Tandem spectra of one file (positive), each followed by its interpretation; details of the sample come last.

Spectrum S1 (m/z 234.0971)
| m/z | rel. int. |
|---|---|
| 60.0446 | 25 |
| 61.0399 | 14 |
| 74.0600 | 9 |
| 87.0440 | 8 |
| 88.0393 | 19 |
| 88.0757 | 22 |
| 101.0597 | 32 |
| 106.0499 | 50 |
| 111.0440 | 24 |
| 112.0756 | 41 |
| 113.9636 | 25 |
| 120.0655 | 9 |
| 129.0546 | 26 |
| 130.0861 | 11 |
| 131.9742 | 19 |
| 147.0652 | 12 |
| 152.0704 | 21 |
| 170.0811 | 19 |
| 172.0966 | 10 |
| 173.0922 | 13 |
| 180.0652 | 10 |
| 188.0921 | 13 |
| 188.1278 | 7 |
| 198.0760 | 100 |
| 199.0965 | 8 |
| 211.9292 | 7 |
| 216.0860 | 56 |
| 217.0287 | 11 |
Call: Likely formula C9H15NO6 ([M+H]+, ion C9H16NO6+). (p = 0.98). RT = 0.5 min.
Chance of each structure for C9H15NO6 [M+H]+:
  6-[[(1S)-1-carboxy-2-hydroxyethyl]amino]-6-oxohexanoic acid, O=C(O)CCCCC(=O)NC(CO)C(=O)O (in silico), p=0.13
  other, p=0.87
Peaks:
  60.0446 = C2H6NO+
  74.0600 = C3H8NO+
  87.0440 = C4H7O2+
  88.0393 = C3H6NO2+
  88.0757 = C4H10NO+
  101.0597 = C5H9O2+
  106.0499 = C3H8NO3+
  111.0440 = C6H7O2+
  112.0756 = C6H10NO+
  120.0655 = C4H10NO3+
  129.0546 = C6H9O3+
  130.0861 = C6H12NO2+
  147.0652 = C6H11O4+ loss of C3H5NO2
  152.0704 = C8H10NO2+ loss of CH6O4
  170.0811 = C8H12NO3+ loss of CH2O2 + H2O
  172.0966 = C8H14NO3+ loss of CH2O3
  180.0652 = C9H10NO3+ loss of 3 H2O
  188.0921 = C8H14NO4+ loss of CH2O2
  198.0760 = C9H12NO4+ loss of 2 H2O
  216.0860 = C9H14NO5+ loss of H2O

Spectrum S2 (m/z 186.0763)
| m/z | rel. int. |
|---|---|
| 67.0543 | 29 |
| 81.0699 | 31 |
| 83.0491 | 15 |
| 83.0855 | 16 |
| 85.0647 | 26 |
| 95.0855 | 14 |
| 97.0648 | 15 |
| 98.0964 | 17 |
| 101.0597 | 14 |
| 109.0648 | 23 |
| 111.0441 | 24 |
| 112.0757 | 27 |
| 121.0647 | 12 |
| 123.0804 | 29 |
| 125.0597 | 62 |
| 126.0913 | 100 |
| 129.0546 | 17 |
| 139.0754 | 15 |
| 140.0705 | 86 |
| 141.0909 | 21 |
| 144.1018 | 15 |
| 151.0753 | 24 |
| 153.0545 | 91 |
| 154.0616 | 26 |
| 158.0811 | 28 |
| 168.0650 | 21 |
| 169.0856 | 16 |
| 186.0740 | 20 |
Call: Composition C8H12NO4+; not identified further. (p = 0.98). RT = 0.6 min.
Peaks:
  67.0543 = C5H7+
  81.0699 = C6H9+
  83.0491 = C5H7O+
  83.0855 = C6H11+
  85.0647 = C5H9O+
  95.0855 = C7H11+ loss of CHNO4
  97.0648 = C6H9O+ loss of C2H3NO3
  98.0964 = C6H12N+ loss of C2O4
  101.0597 = C5H9O2+ loss of C3H3NO2
  109.0648 = C7H9O+ loss of CH3NO3
  111.0441 = C6H7O2+ loss of C2H5NO2
  112.0757 = C6H10NO+ loss of C2H2O3
  125.0597 = C7H9O2+ loss of CH3NO2
  129.0546 = C6H9O3+ loss of C2H3NO
  140.0705 = C7H10NO2+ loss of CH2O2
  158.0811 = C7H12NO3+ loss of CO
  168.0650 = C8H10NO3+ loss of H2O
  186.0740 = C8H12NO4+ precursor

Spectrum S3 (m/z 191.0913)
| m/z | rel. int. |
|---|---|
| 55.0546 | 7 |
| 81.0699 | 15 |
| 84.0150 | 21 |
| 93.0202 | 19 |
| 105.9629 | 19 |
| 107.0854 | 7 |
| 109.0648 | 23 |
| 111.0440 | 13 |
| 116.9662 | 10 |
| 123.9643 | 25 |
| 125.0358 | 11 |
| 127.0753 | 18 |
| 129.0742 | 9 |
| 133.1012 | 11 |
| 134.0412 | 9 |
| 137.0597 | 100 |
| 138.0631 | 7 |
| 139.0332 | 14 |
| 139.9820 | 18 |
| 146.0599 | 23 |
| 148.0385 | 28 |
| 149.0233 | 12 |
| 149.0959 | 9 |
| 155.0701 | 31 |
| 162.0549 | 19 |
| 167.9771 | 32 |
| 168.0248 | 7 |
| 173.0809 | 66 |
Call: Likely formula C8H14O5 ([M+H]+, ion C8H15O5+). (p = 0.94). RT = 0.7 min.
Peaks:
  55.0546 = C4H7+
  81.0699 = C6H9+
  109.0648 = C7H9O+ loss of CH6O4
  111.0440 = C6H7O2+ loss of C2H8O3
  127.0753 = C7H11O2+ loss of CH2O2 + H2O
  137.0597 = C8H9O2+ loss of 3 H2O
  155.0701 = C8H11O3+ loss of 2 H2O
  173.0809 = C8H13O4+ loss of H2O

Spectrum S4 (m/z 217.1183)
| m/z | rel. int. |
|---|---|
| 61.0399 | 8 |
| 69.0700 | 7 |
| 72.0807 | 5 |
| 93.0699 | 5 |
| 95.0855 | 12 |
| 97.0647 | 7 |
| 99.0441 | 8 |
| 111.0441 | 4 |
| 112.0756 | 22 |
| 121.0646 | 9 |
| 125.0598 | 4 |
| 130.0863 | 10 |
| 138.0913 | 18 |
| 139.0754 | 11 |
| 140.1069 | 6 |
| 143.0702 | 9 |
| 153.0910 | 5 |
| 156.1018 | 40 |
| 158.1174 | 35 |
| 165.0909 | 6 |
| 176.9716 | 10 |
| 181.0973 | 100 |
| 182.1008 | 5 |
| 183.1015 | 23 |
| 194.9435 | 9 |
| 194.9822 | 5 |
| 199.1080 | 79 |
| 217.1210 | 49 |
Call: Likely formula C9H16N2O4 ([M+H]+, ion C9H17N2O4+). (p = 0.96). RT = 0.9 min.
Peaks:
  69.0700 = C5H9+
  72.0807 = C4H10N+
  93.0699 = C7H9+
  95.0855 = C7H11+
  97.0647 = C6H9O+
  99.0441 = C5H7O2+
  111.0441 = C6H7O2+
  112.0756 = C6H10NO+
  121.0646 = C8H9O+ loss of CH8N2O3
  125.0598 = C7H9O2+ loss of C2H8N2O2
  130.0863 = C6H12NO2+ loss of C3H5NO2
  138.0913 = C8H12NO+ loss of CH5NO3
  139.0754 = C8H11O2+ loss of CH6N2O2
  140.1069 = C8H14NO+ loss of CH3NO3
  143.0702 = C7H11O3+ loss of C2H6N2O
  156.1018 = C8H14NO2+ loss of CH3NO2
  158.1174 = C8H16NO2+ loss of CHNO2
  181.0973 = C9H13N2O2+ loss of 2 H2O
  199.1080 = C9H15N2O3+ loss of H2O

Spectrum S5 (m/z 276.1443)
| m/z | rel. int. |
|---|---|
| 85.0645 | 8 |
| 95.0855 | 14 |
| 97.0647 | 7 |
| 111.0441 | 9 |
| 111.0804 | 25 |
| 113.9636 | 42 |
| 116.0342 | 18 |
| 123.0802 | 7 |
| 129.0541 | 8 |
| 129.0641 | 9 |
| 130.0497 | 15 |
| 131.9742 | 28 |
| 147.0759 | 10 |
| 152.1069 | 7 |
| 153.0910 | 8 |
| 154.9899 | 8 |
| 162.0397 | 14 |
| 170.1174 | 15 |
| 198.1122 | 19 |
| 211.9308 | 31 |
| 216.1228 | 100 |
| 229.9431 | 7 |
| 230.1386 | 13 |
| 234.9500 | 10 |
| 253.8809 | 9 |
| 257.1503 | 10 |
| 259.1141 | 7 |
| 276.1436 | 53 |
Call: Likely formula C12H21NO6 ([M+H]+, ion C12H22NO6+). Likely class: Carboxylic acids and derivatives. (p = 0.97). RT = 1.1 min.
Peaks:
  85.0645 = C5H9O+
  95.0855 = C7H11+
  97.0647 = C6H9O+
  111.0441 = C6H7O2+
  111.0804 = C7H11O+
  116.0342 = C4H6NO3+
  123.0802 = C8H11O+
  129.0541 = C6H9O3+
  130.0497 = C5H8NO3+
  152.1069 = C9H14NO+
  153.0910 = C9H13O2+
  162.0397 = C5H8NO5+
  170.1174 = C9H16NO2+
  198.1122 = C10H16NO3+ loss of C2H6O3
  216.1228 = C10H18NO4+ loss of C2H4O2
  230.1386 = C11H20NO4+ loss of CH2O2
  276.1436 = C12H22NO6+ precursor

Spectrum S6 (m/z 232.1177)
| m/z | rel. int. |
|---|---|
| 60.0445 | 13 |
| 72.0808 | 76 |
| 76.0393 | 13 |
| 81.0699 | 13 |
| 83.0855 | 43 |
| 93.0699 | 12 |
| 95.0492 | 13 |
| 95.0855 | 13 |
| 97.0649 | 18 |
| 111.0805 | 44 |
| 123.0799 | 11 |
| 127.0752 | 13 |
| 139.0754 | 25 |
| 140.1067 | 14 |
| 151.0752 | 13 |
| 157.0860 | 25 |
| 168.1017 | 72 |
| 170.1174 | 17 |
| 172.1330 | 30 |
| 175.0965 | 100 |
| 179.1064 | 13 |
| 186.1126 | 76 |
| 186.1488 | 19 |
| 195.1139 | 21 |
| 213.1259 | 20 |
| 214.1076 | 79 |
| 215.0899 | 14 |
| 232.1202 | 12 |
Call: Composition C10H18NO5+; not identified further. Likely class: Carboxylic acids and derivatives. (p = 1.00). RT = 1.2 min.
Peaks:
  60.0445 = C2H6NO+
  72.0808 = C4H10N+
  76.0393 = C2H6NO2+
  81.0699 = C6H9+
  83.0855 = C6H11+
  93.0699 = C7H9+
  95.0492 = C6H7O+
  95.0855 = C7H11+
  97.0649 = C6H9O+
  111.0805 = C7H11O+
  123.0799 = C8H11O+
  127.0752 = C7H11O2+
  139.0754 = C8H11O2+ loss of C2H7NO3
  140.1067 = C8H14NO+ loss of C2H4O4
  151.0752 = C9H11O2+ loss of CH7NO3
  157.0860 = C8H13O3+ loss of C2H5NO2
  168.1017 = C9H14NO2+ loss of CH2O2 + H2O
  170.1174 = C9H16NO2+ loss of CH2O3
  175.0965 = C8H15O4+ loss of C2H3NO
  186.1126 = C9H16NO3+ loss of CH2O2
  214.1076 = C10H16NO4+ loss of H2O
  232.1202 = C10H18NO5+ precursor

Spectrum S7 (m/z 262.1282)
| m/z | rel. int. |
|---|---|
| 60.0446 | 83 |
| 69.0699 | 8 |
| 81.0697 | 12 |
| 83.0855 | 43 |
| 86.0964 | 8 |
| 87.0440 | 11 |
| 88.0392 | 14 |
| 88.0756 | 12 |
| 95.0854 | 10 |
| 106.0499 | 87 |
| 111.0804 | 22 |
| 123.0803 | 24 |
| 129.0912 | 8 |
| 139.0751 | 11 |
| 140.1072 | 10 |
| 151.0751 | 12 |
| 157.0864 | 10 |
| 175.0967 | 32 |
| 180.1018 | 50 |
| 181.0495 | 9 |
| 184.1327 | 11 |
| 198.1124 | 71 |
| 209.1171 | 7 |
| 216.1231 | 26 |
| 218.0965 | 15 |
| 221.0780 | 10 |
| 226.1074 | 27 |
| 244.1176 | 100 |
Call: Likely formula C11H19NO6 ([M+H]+, ion C11H20NO6+). (p = 0.98). RT = 1.6 min.
Chance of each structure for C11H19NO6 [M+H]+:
  O=C(O)CCCCCCC(=O)NC(CO)C(=O)O (in silico), p=0.18
  other, p=0.82
Peaks:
  60.0446 = C2H6NO+
  69.0699 = C5H9+
  81.0697 = C6H9+
  83.0855 = C6H11+
  86.0964 = C5H12N+
  87.0440 = C4H7O2+
  88.0392 = C3H6NO2+
  88.0756 = C4H10NO+
  95.0854 = C7H11+
  106.0499 = C3H8NO3+
  111.0804 = C7H11O+
  123.0803 = C8H11O+
  129.0912 = C7H13O2+
  139.0751 = C8H11O2+
  140.1072 = C8H14NO+
  151.0751 = C9H11O2+
  157.0864 = C8H13O3+
  175.0967 = C8H15O4+ loss of C3H5NO2
  180.1018 = C10H14NO2+ loss of CH6O4
  181.0495 = C9H9O4+ loss of C2H11NO2
  184.1327 = C10H18NO2+ loss of CH2O4
  198.1124 = C10H16NO3+ loss of CH2O2 + H2O
  216.1231 = C10H18NO4+ loss of CH2O2
  226.1074 = C11H16NO4+ loss of 2 H2O
  244.1176 = C11H18NO5+ loss of H2O

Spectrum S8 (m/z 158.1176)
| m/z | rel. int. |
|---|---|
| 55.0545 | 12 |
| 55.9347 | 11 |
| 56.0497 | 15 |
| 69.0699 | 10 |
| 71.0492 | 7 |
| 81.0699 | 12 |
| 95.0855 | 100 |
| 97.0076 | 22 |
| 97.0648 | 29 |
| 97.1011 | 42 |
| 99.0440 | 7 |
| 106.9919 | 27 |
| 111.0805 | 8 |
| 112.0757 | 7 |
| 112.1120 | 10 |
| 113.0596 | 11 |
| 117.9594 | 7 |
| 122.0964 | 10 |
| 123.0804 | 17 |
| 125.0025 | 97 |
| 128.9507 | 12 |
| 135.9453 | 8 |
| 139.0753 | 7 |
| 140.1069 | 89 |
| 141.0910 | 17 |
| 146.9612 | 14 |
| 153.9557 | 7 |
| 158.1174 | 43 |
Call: Composition C8H16NO2+; not identified further. (p = 0.99). RT = 1.6 min.
Peaks:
  55.0545 = C4H7+
  56.0497 = C3H6N+
  69.0699 = C5H9+ loss of C3H7NO2
  71.0492 = C4H7O+ loss of C4H9NO
  81.0699 = C6H9+ loss of C2H7NO2
  95.0855 = C7H11+ loss of CH5NO2
  97.0648 = C6H9O+ loss of C2H7NO
  97.1011 = C7H13+ loss of CH3NO2
  99.0440 = C5H7O2+ loss of C3H9N
  111.0805 = C7H11O+ loss of CH5NO
  112.0757 = C6H10NO+ loss of C2H6O
  112.1120 = C7H14N+ loss of CH2O2
  113.0596 = C6H9O2+ loss of C2H7N
  122.0964 = C8H12N+ loss of 2 H2O
  123.0804 = C8H11O+ loss of H2O + NH3
  140.1069 = C8H14NO+ loss of H2O
  141.0910 = C8H13O2+ loss of NH3
  158.1174 = C8H16NO2+ precursor

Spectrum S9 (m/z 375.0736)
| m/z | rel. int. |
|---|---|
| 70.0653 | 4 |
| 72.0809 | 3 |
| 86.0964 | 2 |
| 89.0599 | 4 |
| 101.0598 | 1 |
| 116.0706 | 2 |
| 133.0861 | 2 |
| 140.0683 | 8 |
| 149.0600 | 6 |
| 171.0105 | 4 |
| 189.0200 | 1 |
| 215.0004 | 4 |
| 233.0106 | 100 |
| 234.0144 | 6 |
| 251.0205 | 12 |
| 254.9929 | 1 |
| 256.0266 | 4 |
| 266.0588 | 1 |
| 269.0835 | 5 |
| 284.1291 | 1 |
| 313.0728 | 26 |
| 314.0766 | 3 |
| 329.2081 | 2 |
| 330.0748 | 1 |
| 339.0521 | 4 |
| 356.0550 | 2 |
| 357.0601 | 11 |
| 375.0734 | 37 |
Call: No confident match or formula. RT = 1.7 min

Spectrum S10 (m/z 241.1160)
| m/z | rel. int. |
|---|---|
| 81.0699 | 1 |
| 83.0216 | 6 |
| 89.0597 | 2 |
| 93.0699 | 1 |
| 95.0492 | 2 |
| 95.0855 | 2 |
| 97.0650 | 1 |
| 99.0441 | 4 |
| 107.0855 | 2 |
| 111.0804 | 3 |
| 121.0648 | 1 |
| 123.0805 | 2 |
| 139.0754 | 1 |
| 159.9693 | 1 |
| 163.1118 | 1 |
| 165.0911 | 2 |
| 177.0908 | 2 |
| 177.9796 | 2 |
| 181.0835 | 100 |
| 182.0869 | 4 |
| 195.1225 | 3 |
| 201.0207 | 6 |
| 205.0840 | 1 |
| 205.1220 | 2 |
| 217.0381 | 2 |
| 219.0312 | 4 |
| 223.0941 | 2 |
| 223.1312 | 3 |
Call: Unknown. RT = 1.9 min

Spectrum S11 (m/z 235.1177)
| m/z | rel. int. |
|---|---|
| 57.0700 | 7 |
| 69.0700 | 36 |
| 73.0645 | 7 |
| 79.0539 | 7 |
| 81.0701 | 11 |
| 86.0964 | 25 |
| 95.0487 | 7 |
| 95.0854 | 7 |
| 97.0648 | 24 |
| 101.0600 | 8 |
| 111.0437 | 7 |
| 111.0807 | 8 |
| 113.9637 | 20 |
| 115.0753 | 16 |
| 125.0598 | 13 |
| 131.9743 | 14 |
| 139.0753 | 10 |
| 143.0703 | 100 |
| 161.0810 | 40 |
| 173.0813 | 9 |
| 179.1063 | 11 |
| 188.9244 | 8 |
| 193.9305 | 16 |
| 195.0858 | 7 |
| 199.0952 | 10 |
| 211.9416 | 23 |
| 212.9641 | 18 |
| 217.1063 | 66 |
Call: C10H19O6+ fits the precursor and fragments; [M+H]+ of C10H18O6. Structure not assigned. RT = 2.0 min.
Peaks:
  57.0700 = C4H9+
  69.0700 = C5H9+
  73.0645 = C4H9O+
  79.0539 = C6H7+
  81.0701 = C6H9+
  95.0487 = C6H7O+
  95.0854 = C7H11+
  97.0648 = C6H9O+
  101.0600 = C5H9O2+
  111.0437 = C6H7O2+
  111.0807 = C7H11O+
  115.0753 = C6H11O2+
  125.0598 = C7H9O2+
  139.0753 = C8H11O2+ loss of C2H8O4
  143.0703 = C7H11O3+ loss of C3H8O3
  161.0810 = C7H13O4+ loss of C3H6O2
  173.0813 = C8H13O4+ loss of C2H6O2
  195.0858 = C7H15O6+ loss of C3H4
  217.1063 = C10H17O5+ loss of H2O

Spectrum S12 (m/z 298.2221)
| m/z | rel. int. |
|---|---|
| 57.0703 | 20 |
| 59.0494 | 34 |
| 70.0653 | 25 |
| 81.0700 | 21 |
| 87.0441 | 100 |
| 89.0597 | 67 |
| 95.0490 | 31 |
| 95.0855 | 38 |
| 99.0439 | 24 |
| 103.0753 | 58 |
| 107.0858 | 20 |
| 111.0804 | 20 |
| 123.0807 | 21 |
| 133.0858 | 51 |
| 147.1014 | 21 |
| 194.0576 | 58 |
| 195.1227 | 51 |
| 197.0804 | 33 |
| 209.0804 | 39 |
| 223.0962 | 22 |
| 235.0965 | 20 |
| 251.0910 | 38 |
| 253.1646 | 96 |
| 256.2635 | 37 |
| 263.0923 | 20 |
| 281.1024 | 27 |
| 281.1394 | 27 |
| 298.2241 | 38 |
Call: Composition C13H32NO6+; not identified further. (p = 0.92). RT = 2.2 min.
Peaks:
  57.0703 = C4H9+
  59.0494 = C3H7O+
  81.0700 = C6H9+
  87.0441 = C4H7O2+
  89.0597 = C4H9O2+
  95.0490 = C6H7O+
  95.0855 = C7H11+
  99.0439 = C5H7O2+
  103.0753 = C5H11O2+
  107.0858 = C8H11+
  111.0804 = C7H11O+
  123.0807 = C8H11O+
  133.0858 = C6H13O3+
  147.1014 = C7H15O3+
  195.1227 = C8H19O5+
  253.1646 = C11H25O6+ loss of C2H7N
  298.2241 = C13H32NO6+ precursor

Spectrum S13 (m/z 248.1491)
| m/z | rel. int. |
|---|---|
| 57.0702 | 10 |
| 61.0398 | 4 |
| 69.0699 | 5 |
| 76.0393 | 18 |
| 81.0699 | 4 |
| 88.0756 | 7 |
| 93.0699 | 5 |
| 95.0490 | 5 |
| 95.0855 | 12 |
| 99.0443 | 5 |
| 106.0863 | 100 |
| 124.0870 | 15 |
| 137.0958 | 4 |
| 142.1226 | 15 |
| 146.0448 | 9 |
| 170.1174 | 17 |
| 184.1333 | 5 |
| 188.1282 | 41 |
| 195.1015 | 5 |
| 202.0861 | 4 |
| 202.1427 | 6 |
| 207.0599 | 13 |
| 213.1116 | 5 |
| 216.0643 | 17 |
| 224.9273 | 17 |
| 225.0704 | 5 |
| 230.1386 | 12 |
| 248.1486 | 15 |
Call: Likely formula C11H21NO5 ([M+H]+, ion C11H22NO5+). (p = 0.92). RT = 2.2 min.
Peaks:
  57.0702 = C4H9+
  69.0699 = C5H9+
  76.0393 = C2H6NO2+
  88.0756 = C4H10NO+
  93.0699 = C7H9+
  95.0490 = C6H7O+
  95.0855 = C7H11+
  99.0443 = C5H7O2+
  106.0863 = C4H12NO2+
  142.1226 = C8H16NO+
  146.0448 = C5H8NO4+
  170.1174 = C9H16NO2+ loss of C2H6O3
  184.1333 = C10H18NO2+ loss of CH2O2 + H2O
  188.1282 = C9H18NO3+ loss of C2H4O2
  195.1015 = C11H15O3+ loss of 2 H2O + NH3
  202.1427 = C10H20NO3+ loss of CH2O2
  213.1116 = C11H17O4+ loss of H2O + NH3
  230.1386 = C11H20NO4+ loss of H2O
  248.1486 = C11H22NO5+ precursor

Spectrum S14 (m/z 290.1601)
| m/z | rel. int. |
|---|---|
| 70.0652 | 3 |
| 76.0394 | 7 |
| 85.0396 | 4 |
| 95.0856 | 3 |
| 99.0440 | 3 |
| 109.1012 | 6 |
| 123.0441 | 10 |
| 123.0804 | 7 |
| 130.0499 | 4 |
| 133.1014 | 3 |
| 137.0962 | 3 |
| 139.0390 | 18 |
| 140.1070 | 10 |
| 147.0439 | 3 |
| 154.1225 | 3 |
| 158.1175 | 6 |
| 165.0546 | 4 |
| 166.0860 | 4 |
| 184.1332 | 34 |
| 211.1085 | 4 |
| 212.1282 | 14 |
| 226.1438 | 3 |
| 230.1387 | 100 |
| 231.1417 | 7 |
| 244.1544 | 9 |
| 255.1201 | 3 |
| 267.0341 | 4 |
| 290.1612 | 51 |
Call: Likely formula C13H23NO6 ([M+H]+, ion C13H24NO6+). Likely class: Carboxylic acids and derivatives. (p = 0.95). RT = 2.4 min.
Peaks:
  76.0394 = C2H6NO2+
  109.1012 = C8H13+
  123.0441 = C7H7O2+
  123.0804 = C8H11O+
  139.0390 = C7H7O3+
  140.1070 = C8H14NO+
  158.1175 = C8H16NO2+
  184.1332 = C10H18NO2+
  212.1282 = C11H18NO3+ loss of C2H6O3
  230.1387 = C11H20NO4+ loss of C2H4O2
  244.1544 = C12H22NO4+ loss of CH2O2
  290.1612 = C13H24NO6+ precursor

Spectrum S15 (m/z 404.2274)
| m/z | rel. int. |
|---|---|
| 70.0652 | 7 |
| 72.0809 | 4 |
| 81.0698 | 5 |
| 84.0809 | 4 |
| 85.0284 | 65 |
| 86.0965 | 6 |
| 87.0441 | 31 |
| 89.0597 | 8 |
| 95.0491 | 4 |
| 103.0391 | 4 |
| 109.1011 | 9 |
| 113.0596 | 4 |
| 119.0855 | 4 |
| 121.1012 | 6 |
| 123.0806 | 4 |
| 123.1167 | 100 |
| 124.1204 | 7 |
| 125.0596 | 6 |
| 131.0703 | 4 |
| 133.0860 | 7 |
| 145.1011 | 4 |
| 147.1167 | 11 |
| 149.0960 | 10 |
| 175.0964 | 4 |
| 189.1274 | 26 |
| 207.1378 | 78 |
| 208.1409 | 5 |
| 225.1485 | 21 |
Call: Composition C19H34NO8+; not identified further. Likely class: Prenol lipids. (p = 0.99). RT = 2.4 min.
Peaks:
  81.0698 = C6H9+
  85.0284 = C4H5O2+
  87.0441 = C4H7O2+
  89.0597 = C4H9O2+
  95.0491 = C6H7O+
  103.0391 = C4H7O3+
  109.1011 = C8H13+
  113.0596 = C6H9O2+
  121.1012 = C9H13+
  123.1167 = C9H15+
  125.0596 = C7H9O2+
  131.0703 = C6H11O3+
  133.0860 = C6H13O3+
  147.1167 = C11H15+
  149.0960 = C10H13O+
  189.1274 = C13H17O+
  207.1378 = C13H19O2+
  225.1485 = C13H21O3+

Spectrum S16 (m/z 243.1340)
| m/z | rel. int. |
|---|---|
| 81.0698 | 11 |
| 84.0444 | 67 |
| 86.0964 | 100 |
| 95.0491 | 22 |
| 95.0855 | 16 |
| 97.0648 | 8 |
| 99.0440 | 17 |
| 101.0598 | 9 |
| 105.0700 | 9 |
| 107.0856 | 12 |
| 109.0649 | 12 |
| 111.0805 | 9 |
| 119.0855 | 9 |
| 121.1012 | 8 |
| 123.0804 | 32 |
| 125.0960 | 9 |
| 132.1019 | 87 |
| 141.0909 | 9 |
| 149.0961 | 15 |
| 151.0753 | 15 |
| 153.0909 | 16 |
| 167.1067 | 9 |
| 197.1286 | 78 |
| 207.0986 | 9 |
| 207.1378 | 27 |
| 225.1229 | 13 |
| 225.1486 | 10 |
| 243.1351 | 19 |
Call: Likely formula C11H18N2O4 ([M+H]+, ion C11H19N2O4+). Likely class: Carboxylic acids and derivatives. (p = 0.90). RT = 2.5 min.
Chance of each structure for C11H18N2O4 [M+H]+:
  Pyroglutamylleucine, CC(C)CC(NC(=O)C1CCC(=O)N1)C(=O)O, p=0.13
  CC(C)CC1NC(=O)C(CCC(=O)O)NC1=O, p=0.03
  other, p=0.84
Peaks:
  81.0698 = C6H9+
  84.0444 = C4H6NO+
  86.0964 = C5H12N+
  95.0491 = C6H7O+
  95.0855 = C7H11+
  97.0648 = C6H9O+
  99.0440 = C5H7O2+
  101.0598 = C5H9O2+
  105.0700 = C8H9+
  107.0856 = C8H11+
  109.0649 = C7H9O+
  111.0805 = C7H11O+
  119.0855 = C9H11+
  121.1012 = C9H13+
  123.0804 = C8H11O+
  125.0960 = C8H13O+
  132.1019 = C6H14NO2+
  141.0909 = C8H13O2+
  149.0961 = C10H13O+ loss of CH6N2O3
  151.0753 = C9H11O2+ loss of C2H8N2O2
  153.0909 = C9H13O2+ loss of C2H6N2O2
  167.1067 = C10H15O2+ loss of CH4N2O2
  197.1286 = C10H17N2O2+ loss of CH2O2
  225.1229 = C11H17N2O3+ loss of H2O
  243.1351 = C11H19N2O4+ precursor

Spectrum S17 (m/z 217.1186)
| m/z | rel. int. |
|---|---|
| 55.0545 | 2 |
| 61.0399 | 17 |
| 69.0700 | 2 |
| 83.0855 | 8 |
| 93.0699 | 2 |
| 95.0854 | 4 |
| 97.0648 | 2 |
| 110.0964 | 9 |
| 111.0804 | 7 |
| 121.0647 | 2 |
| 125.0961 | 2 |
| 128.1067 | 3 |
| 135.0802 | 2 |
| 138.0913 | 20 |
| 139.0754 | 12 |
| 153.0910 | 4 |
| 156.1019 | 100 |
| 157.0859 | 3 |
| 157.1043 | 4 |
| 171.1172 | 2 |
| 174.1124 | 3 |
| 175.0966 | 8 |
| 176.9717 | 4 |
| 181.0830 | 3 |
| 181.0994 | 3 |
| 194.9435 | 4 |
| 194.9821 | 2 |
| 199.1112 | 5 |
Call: Likely formula C9H16N2O4 ([M+H]+, ion C9H17N2O4+). (p = 0.98). RT = 2.6 min.
Chance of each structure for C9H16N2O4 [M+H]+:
  NC(=O)NC(=O)CCCCCCC(=O)O (in silico), p=0.21
  other, p=0.79
Peaks:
  83.0855 = C6H11+
  110.0964 = C7H12N+
  111.0804 = C7H11O+
  138.0913 = C8H12NO+ loss of CH5NO3
  139.0754 = C8H11O2+ loss of CH6N2O2
  156.1019 = C8H14NO2+ loss of CH3NO2
  175.0966 = C8H15O4+ loss of CH2N2

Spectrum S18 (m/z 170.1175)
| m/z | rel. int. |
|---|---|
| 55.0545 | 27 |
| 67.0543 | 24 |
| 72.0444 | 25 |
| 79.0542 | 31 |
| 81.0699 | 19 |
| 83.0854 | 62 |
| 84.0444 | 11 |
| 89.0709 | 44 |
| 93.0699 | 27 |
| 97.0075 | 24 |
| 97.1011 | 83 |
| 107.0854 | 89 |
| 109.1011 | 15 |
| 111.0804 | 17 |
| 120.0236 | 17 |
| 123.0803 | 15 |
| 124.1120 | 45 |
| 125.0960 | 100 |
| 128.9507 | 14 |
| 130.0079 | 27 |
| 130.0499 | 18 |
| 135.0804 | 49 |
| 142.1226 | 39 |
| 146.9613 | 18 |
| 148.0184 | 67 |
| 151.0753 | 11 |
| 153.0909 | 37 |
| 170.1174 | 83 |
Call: Composition C9H16NO2+; not identified further. (p = 1.00). RT = 2.6 min.
Peaks:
  55.0545 = C4H7+
  67.0543 = C5H7+
  72.0444 = C3H6NO+ loss of C6H10O
  79.0542 = C6H7+ loss of C3H9NO2
  81.0699 = C6H9+ loss of C3H7NO2
  83.0854 = C6H11+ loss of C3H5NO2
  84.0444 = C4H6NO+ loss of C5H10O
  93.0699 = C7H9+ loss of C2H7NO2
  97.1011 = C7H13+ loss of C2H3NO2
  107.0854 = C8H11+ loss of CH5NO2
  109.1011 = C8H13+ loss of CH3NO2
  111.0804 = C7H11O+ loss of C2H5NO
  123.0803 = C8H11O+ loss of CH5NO
  124.1120 = C8H14N+ loss of CH2O2
  125.0960 = C8H13O+ loss of CH3NO
  135.0804 = C9H11O+ loss of H2O + NH3
  142.1226 = C8H16NO+ loss of CO
  153.0909 = C9H13O2+ loss of NH3
  170.1174 = C9H16NO2+ precursor

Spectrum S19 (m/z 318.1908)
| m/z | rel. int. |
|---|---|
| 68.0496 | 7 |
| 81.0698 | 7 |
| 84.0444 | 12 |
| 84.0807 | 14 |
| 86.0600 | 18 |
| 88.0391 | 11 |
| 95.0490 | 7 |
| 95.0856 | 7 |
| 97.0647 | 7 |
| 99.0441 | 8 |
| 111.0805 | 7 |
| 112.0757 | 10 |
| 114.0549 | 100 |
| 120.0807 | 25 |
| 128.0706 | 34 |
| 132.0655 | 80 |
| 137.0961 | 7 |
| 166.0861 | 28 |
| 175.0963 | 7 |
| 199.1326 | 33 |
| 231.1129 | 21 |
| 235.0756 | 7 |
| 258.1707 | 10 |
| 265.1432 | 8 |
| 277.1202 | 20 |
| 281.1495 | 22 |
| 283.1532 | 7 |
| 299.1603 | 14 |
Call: Composition C15H28NO6+; not identified further. (p = 0.94). RT = 2.6 min.
Peaks:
  68.0496 = C4H6N+
  81.0698 = C6H9+
  84.0444 = C4H6NO+
  84.0807 = C5H10N+
  86.0600 = C4H8NO+
  88.0391 = C3H6NO2+
  95.0490 = C6H7O+
  95.0856 = C7H11+
  97.0647 = C6H9O+
  99.0441 = C5H7O2+
  111.0805 = C7H11O+
  112.0757 = C6H10NO+
  114.0549 = C5H8NO2+
  120.0807 = C8H10N+
  128.0706 = C6H10NO2+
  132.0655 = C5H10NO3+
  137.0961 = C9H13O+
  166.0861 = C9H12NO2+
  175.0963 = C8H15O4+
  199.1326 = C11H19O3+
  258.1707 = C13H24NO4+ loss of C2H4O2
  265.1432 = C15H21O4+ loss of 2 H2O + NH3

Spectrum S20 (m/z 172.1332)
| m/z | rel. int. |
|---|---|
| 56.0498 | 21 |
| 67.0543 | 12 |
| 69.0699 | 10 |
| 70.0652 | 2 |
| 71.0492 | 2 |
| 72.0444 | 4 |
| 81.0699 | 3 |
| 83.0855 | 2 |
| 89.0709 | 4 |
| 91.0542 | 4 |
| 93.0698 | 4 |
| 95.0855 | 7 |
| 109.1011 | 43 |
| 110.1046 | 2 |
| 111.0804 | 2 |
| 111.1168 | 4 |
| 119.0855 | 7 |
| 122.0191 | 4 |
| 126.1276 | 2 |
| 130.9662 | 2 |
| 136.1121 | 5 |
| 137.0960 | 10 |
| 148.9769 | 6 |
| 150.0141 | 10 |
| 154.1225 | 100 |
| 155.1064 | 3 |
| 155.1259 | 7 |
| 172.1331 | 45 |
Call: Composition C9H18NO2+; not identified further. (p = 1.00). RT = 2.8 min.
Peaks:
  56.0498 = C3H6N+
  67.0543 = C5H7+
  69.0699 = C5H9+
  91.0542 = C7H7+ loss of C2H11NO2
  95.0855 = C7H11+ loss of C2H7NO2
  109.1011 = C8H13+ loss of CH5NO2
  111.1168 = C8H15+ loss of CH3NO2
  119.0855 = C9H11+ loss of 2 H2O + NH3
  136.1121 = C9H14N+ loss of 2 H2O
  137.0960 = C9H13O+ loss of H2O + NH3
  154.1225 = C9H16NO+ loss of H2O
  172.1331 = C9H18NO2+ precursor

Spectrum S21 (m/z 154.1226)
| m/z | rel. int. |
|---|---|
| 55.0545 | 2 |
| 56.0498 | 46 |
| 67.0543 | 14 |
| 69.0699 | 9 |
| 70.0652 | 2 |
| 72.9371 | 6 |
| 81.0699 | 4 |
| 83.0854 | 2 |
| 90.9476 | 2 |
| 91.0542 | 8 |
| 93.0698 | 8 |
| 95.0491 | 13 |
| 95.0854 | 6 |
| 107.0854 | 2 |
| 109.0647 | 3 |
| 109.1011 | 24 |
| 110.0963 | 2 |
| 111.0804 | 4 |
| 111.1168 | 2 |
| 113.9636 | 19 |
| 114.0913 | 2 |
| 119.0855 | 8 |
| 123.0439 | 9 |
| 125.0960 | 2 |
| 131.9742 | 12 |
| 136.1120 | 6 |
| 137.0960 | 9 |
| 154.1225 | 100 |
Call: Composition C9H16NO+; not identified further. (p = 1.00). RT = 2.8 min.
Peaks:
  55.0545 = C4H7+ loss of C5H9NO
  56.0498 = C3H6N+ loss of C6H10O
  67.0543 = C5H7+ loss of C4H9NO
  69.0699 = C5H9+ loss of C4H7NO
  70.0652 = C4H8N+ loss of C5H8O
  81.0699 = C6H9+ loss of C3H7NO
  83.0854 = C6H11+ loss of C3H5NO
  91.0542 = C7H7+ loss of C2H9NO
  93.0698 = C7H9+ loss of C2H7NO
  95.0491 = C6H7O+ loss of C3H9N
  95.0854 = C7H11+ loss of C2H5NO
  107.0854 = C8H11+ loss of CH5NO
  109.0647 = C7H9O+ loss of C2H7N
  109.1011 = C8H13+ loss of CH3NO
  110.0963 = C7H12N+ loss of C2H4O
  111.0804 = C7H11O+ loss of C2H5N
  114.0913 = C6H12NO+ loss of C3H4
  119.0855 = C9H11+ loss of H2O + NH3
  125.0960 = C8H13O+ loss of CH3N
  136.1120 = C9H14N+ loss of H2O
  137.0960 = C9H13O+ loss of NH3
  154.1225 = C9H16NO+ precursor

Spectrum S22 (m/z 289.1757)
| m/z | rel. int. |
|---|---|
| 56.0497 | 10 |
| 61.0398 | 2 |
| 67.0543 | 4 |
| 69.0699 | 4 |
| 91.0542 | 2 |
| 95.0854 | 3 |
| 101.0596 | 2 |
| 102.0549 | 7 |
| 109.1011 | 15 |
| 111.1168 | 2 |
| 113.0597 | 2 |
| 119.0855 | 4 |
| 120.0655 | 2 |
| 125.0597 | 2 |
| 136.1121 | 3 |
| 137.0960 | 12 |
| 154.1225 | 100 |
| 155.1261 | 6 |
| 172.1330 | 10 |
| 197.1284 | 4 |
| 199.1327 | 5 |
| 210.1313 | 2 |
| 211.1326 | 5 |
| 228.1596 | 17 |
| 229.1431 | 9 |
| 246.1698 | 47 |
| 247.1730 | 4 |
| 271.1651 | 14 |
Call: Likely formula C13H24N2O5 ([M+H]+, ion C13H25N2O5+). (p = 0.91). RT = 2.8 min.
Peaks:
  56.0497 = C3H6N+
  69.0699 = C5H9+
  102.0549 = C4H8NO2+
  109.1011 = C8H13+
  119.0855 = C9H11+
  137.0960 = C9H13O+
  154.1225 = C9H16NO+
  172.1330 = C9H18NO2+
  197.1284 = C10H17N2O2+ loss of C3H8O3
  199.1327 = C11H19O3+ loss of C2H6N2O2
  211.1326 = C12H19O3+ loss of CH6N2O2
  228.1596 = C12H22NO3+ loss of CH3NO2
  229.1431 = C12H21O4+ loss of CH4N2O
  246.1698 = C12H24NO4+ loss of HNCO
  271.1651 = C13H23N2O4+ loss of H2O

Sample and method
Source given for the study: built environment
Instrument: Q Exactive
Sample: method: C18 positive ESI Q Exactive Plus; extract: 50% ethanol; material: metal surface swab; setting: office building; surface location: stair_handrail
Study: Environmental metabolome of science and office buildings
